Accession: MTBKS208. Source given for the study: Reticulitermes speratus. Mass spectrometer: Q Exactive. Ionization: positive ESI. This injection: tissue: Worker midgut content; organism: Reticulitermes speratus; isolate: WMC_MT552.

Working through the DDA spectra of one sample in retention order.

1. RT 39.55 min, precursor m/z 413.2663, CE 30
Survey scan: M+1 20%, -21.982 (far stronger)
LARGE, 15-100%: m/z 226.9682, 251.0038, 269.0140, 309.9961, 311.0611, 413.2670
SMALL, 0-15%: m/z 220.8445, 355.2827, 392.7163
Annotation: No annotation.

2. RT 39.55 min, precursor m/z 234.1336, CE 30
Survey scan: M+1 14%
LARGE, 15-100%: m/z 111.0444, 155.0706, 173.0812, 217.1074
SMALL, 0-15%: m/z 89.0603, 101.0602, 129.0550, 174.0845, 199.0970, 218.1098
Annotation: Composition C10H20NO5+; not identified further.
Annotated peaks: 89.0603 = C4H9O2+; 101.0602 = C5H9O2+; 111.0444 = C6H7O2+; 129.0550 = C6H9O3+; 155.0706 = C8H11O3+ loss of C2H9NO2; 173.0812 = C8H13O4+ loss of C2H7NO; 199.0970 = C10H15O4+ loss of H2O + NH3; 217.1074 = C10H17O5+ loss of NH3

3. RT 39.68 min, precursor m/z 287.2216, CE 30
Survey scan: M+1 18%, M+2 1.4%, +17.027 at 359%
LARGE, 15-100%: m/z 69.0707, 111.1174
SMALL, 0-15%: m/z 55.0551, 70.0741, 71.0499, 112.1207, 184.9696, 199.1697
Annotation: Level 2: 2,2,4-Trimethyl-1,3-pentadienol diisobutyrate | C16H30O4 | [M+H]+ | CC(C)C(=O)OCC(C)(C)C(OC(=O)C(C)C)C(C)C.
Annotated peaks: 55.0551 = C4H7+; 69.0707 = C5H9+; 71.0499 = C4H7O+; 111.1174 = C8H15+

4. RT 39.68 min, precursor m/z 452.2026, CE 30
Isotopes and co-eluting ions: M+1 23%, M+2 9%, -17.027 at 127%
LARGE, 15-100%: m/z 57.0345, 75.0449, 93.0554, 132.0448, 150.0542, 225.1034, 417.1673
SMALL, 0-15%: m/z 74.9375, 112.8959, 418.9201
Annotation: Ion C21H30N3O8+, likely [M+NH4]+ of C21H26N2O8; structure open. Likely class: Benzene and substituted derivatives.
Chance of each structure for C21H26N2O8 [M+NH4]+: O=C(Nc1ccc(Cc2ccc(NC(=O)OCC(O)CO)cc2)cc1)OCC(O)CO (in silico), p=0.21; O=C(Nc1ccc(Cc2ccc(NC(=O)OC(CO)CO)cc2)cc1)OC(CO)CO, p=0.06; something else, p=0.73
Annotated peaks: 57.0345 = C3H5O+; 75.0449 = C3H7O2+; 93.0554 = C3H9O3+; 132.0448 = C8H6NO+; 225.1034 = C14H13N2O+; 417.1673 = C21H25N2O7+ loss of H2O + NH3

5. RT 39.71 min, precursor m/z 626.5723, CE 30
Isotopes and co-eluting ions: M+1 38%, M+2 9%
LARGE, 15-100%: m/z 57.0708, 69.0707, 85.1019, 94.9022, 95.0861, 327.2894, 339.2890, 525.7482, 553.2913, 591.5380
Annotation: Level 3: DG 17:0_18:1 | C38H72O5 | [M+NH4]+.
Annotated peaks: 57.0708 = C4H9+; 69.0707 = C5H9+; 85.1019 = C6H13+; 95.0861 = C7H11+; 327.2894 = C20H39O3+; 591.5380 = C38H71O4+ loss of H2O + NH3
